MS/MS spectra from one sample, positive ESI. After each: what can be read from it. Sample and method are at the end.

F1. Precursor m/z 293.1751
Very strong (60-100%):
129.0548 [C6H9O3+], 209.1176 [C12H17O3+ (loss of C5H8O)], 237.1125 [C13H17O4+ (loss of C4H8)], 261.1493 [C16H21O3+ (loss of CH4O)]
Strong (25-60%):
81.0702 [C6H9+], 95.0857 [C7H11+], 101.0600 [C5H9O2+], 107.0857 [C8H11+], 109.1014 [C8H13+], 121.1014 [C9H13+], 181.0498 [C9H9O4+], 191.1070 [C12H15O2+], 233.1543 [C15H21O2+ (loss of C2H4O2)], 275.2013
Medium (5-25%):
93.0701 [C7H9+], 97.0651 [C6H9O+], 123.0805 [C8H11O+], 123.1169 [C9H15+], 135.1169 [C10H15+], 145.1015 [C11H13+], 219.1382 [C14H19O2+ (loss of C3H6O2)], 275.2378
Interpretation: Composition C17H25O4+; not identified further. Estimated probability 0.97. Eluted at 639 s.

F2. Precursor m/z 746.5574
Very strong (60-100%):
104.1072 [C5H14NO+], 746.5590 [precursor]
Medium (5-25%):
86.0967 [C5H12N+], 132.1022 [C6H14NO2+], 184.0736
Weak (0-5%):
79.0546, 81.0701, 83.0859, 95.0856, 178.1075, 321.2077, 472.3647, 605.5492, 649.4499, 714.5020
Interpretation: Likely formula C44H75NO8 ([M+H]+, ion C44H76NO8+). Likely class: Glycerolipids. Estimated probability 0.99. Eluted at 652 s.

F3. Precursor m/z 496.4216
Very strong (60-100%):
117.0912 [C6H13O2+]
Strong (25-60%):
89.0599, 113.1325 [C8H17+]
Medium (5-25%):
81.0703 [C6H9+], 83.0858 [C6H11+], 85.1015 [C6H13+], 95.0858 [C7H11+], 97.0651 [C6H9O+], 97.1012 [C7H13+], 99.0807 [C6H11O+], 101.0964 [C6H13O+], 109.1012 [C8H13+], 111.1171 [C8H15+], 121.1014 [C9H13+], 133.0865, 157.0862 [C8H13O3+], 165.0916 [C10H13O2+], 171.1749 [C11H23O+], 175.1336 [C9H19O3+], 229.2165 [C14H29O2+], 233.1753 [C12H25O4+], 479.3944 [C26H55O7+ (loss of NH3)]
Interpretation: Likely formula C26H54O7 ([M+NH4]+, ion C26H58NO7+). Estimated probability 0.97. Eluted at 673 s.
Possible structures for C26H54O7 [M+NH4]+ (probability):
  CCCCCCCCOCC(C)OCC(C)OCC(C)OCC(C)OCC(C)OCC(C)O (in silico) (0.07)
  3,6,9,12,15,18-Hexaoxadotriacontan-1-ol, CCCCCCCCCCCCCCOCCOCCOCCOCCOCCOCCO (0.04)
  not listed (0.89)

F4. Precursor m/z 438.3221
Very strong (60-100%):
153.0913 [C9H13O2+], 209.1541 [C13H21O2+]
Strong (25-60%):
89.0599
Medium (5-25%):
85.1014 [C6H13+], 117.0912 [C6H13O2+], 133.0862, 227.2010 [C14H27O2+], 239.1494, 321.2068 [C19H29O4+], 421.3531
Weak (0-5%):
83.0858, 95.0858, 97.1014, 107.0857, 109.1013, 113.1328 [C8H17+], 121.1014, 171.1745, 177.1125, 191.1433, 229.2167, 421.2951 [C25H41O5+ (loss of NH3)]
Interpretation: Likely formula C25H40O5 ([M+NH4]+, ion C25H44NO5+). Estimated probability 0.90. Eluted at 663 s.

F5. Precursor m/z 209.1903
Very strong (60-100%):
209.1903 [precursor]
Strong (25-60%):
111.0806 [C7H11O+ (loss of C7H14)]
Medium (5-25%):
85.1014 [C6H13+], 93.0701 [C7H9+], 95.0857 [C7H11+], 97.0650 [C6H9O+], 107.0857 [C8H11+], 113.0962 [C7H13O+ (loss of C7H12)]
Weak (0-5%):
79.0545, 81.0701 [C6H9+], 83.0494, 83.0858 [C6H11+], 91.0542, 97.1013, 109.1013 [C8H13+], 121.1013 [C9H13+ (loss of C5H12O)], 125.0964, 135.1170 [C10H15+ (loss of C4H10O)], 139.1119, 149.1327, 153.1276 [C10H17O+ (loss of C4H8)], 191.1796
Interpretation: Composition C14H25O+; not identified further. Estimated probability 1.00. Eluted at 644 s.

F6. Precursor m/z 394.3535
Very strong (60-100%):
89.0599, 195.1231 [C8H19O5+]
Strong (25-60%):
85.1015 [C6H13+], 133.0862
Medium (5-25%):
107.0705 [C4H11O3+], 117.0912 [C6H13O2+], 151.0968 [C6H15O4+], 177.1125, 233.1181, 265.1440, 377.3274 [C21H45O5+ (loss of NH3)]
Weak (0-5%):
83.0859, 95.0856, 97.1014, 99.1171 [C7H15+], 103.0755, 109.1014, 130.0866, 141.1641, 173.0967, 227.2012, 283.1549
Interpretation: Likely formula C21H44O5 ([M+NH4]+, ion C21H48NO5+). Estimated probability 0.93. Eluted at 666 s.
Possible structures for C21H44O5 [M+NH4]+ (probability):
  2-[2-[2-(2-tridecoxyethoxy)ethoxy]ethoxy]ethanol, CCCCCCCCCCCCCOCCOCCOCCOCCO (0.13)
  2-[2-[2-(2-tridecan-7-yloxyethoxy)ethoxy]ethoxy]ethanol, CCCCCCC(CCCCCC)OCCOCCOCCOCCO (0.06)
  CCCCCCCCCCCC(C)OCCOCCOCCOCCO (in silico) (0.04)
  not listed (0.77)

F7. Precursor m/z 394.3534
Very strong (60-100%):
89.0599, 195.1231 [C8H19O5+]
Strong (25-60%):
133.0861, 377.3269 [C21H45O5+ (loss of NH3)]
Medium (5-25%):
85.1014 [C6H13+], 107.0705 [C4H11O3+], 151.0968 [C6H15O4+], 177.1125
Weak (0-5%):
83.0859, 87.0442, 97.1014, 99.1170, 109.1015, 111.1171, 113.1327, 117.0547, 117.0911, 127.1483, 130.0864, 131.0703, 149.0232, 271.2643
Interpretation: Likely formula C21H44O5 ([M+NH4]+, ion C21H48NO5+). Likely class: Organooxygen compounds. Estimated probability 0.95. Eluted at 660 s.
Possible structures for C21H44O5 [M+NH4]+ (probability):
  2-[2-[2-(2-tridecoxyethoxy)ethoxy]ethoxy]ethanol, CCCCCCCCCCCCCOCCOCCOCCOCCO (0.13)
  2-[2-[2-(2-tridecan-7-yloxyethoxy)ethoxy]ethoxy]ethanol, CCCCCCC(CCCCCC)OCCOCCOCCOCCO (0.06)
  CCCCCCCCCCCC(C)OCCOCCOCCOCCO (in silico) (0.04)
  not listed (0.77)

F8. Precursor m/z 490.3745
Very strong (60-100%):
104.1072 [C5H14NO+], 490.3750 [precursor]
Medium (5-25%):
132.1022 [C6H14NO2+]
Weak (0-5%):
81.0702, 83.0859, 86.0968, 95.0859, 97.1015, 107.0858, 109.1013, 123.1172, 125.0964, 145.1017, 189.1130, 227.1273, 245.1389, 285.2430, 455.3357
Interpretation: Composition C26H52NO7+; not identified further. Estimated probability 0.99. Eluted at 665 s.

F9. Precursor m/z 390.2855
Very strong (60-100%):
203.1282 [C10H19O4+]
Strong (25-60%):
97.1014 [C7H13+], 125.0964 [C8H13O+], 139.1120 [C9H15O+], 171.1385 [C10H19O2+], 206.1907 [C14H24N+], 358.2753
Medium (5-25%):
81.0702 [C6H9+], 83.0858 [C6H11+], 93.0701 [C7H9+], 95.0857 [C7H11+], 97.0651 [C6H9O+], 107.0857 [C8H11+], 109.1016 [C8H13+], 111.1170 [C8H15+], 115.0392 [C5H7O3+], 121.1013 [C9H13+], 135.0808 [C9H11O+], 141.0915 [C8H13O2+], 151.0757 [C9H11O2+], 153.0916 [C9H13O2+], 189.1126 [C9H17O4+]
Interpretation: Composition C20H40NO6+; not identified further. Likely class: Fatty Acyls. Estimated probability 1.00. Eluted at 655 s.

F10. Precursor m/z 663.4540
Very strong (60-100%):
495.2669 [C30H40O4P+]
Strong (25-60%):
383.1416 [C22H24O4P+], 439.2043 [C26H32O4P+], 551.3295 [C34H48O4P+], 607.3925 [C38H56O4P+ (loss of C4H8)]
Medium (5-25%):
327.0786, 663.4620 [precursor]
Weak (0-5%):
81.0702, 95.0858, 105.0699, 107.0856, 109.1014, 145.1011, 147.1175, 251.0472, 522.4597, 603.2300, 607.2929, 631.2153
Interpretation: Tris(2,4-di-tert-butylphenyl)phosphate, C42H63O4P, [M+H]+, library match (level 2). SMILES CC(C)(C)c1cc(C(C)(C)C)ccc1OP(=O)(Oc1ccc(C(C)(C)C)cc1C(C)(C)C)Oc1ccc(C(C)(C)C)cc1C(C)(C)C. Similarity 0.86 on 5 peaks. Eluted at 672 s.

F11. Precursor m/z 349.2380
Very strong (60-100%):
261.1855 [C17H25O2+ (loss of C4H8O2)], 317.2120 [C20H29O3+ (loss of CH4O)]
Strong (25-60%):
135.1171 [C10H15+], 163.0757 [C10H11O2+], 191.1070 [C12H15O2+], 231.1595 [C12H23O4+]
Medium (5-25%):
81.0702 [C6H9+], 83.0858 [C6H11+], 93.0702 [C7H9+], 95.0856 [C7H11+], 97.1014 [C7H13+], 107.0858 [C8H11+], 109.1015 [C8H13+], 111.0805 [C7H11O+], 125.0964 [C8H13O+], 135.0807 [C9H11O+], 153.1278 [C10H17O+], 163.1120 [C11H15O+], 175.1120 [C12H15O+], 203.1277 [C10H19O4+], 289.2172 [C19H29O2+ (loss of C2H4O2)], 349.2382 [precursor]
Interpretation: Likely formula C21H32O4 ([M+H]+, ion C21H33O4+). Estimated probability 0.90. Eluted at 671 s.

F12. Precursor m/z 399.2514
Very strong (60-100%):
199.0734 [C6H16O5P+]
Strong (25-60%):
83.0859 [C6H11+], 101.0963 [C6H13O+], 299.1625 [C12H28O6P+]
Medium (5-25%):
81.0703, 95.0856, 98.9844 [H4O4P+], 109.1015, 125.0000 [C2H6O4P+], 143.0107 [C2H8O5P+], 399.2562
Weak (0-5%):
117.0549, 119.0859, 121.1016, 123.0805, 123.1175, 133.1013, 135.0805, 135.1170, 142.1230, 225.0898 [C8H18O5P+], 243.0997 [C8H20O6P+]
Interpretation: Level 3: C18H39O7P | [M+H]+ | Tri(butoxyethyl)phosphate or isomer | CCCCOCCOP(=O)(OCCOCCCC)OCCOCCCC. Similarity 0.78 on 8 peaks. Eluted at 664 s.

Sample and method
Source given for the study: environmental samples
Instrument: Q Exactive
This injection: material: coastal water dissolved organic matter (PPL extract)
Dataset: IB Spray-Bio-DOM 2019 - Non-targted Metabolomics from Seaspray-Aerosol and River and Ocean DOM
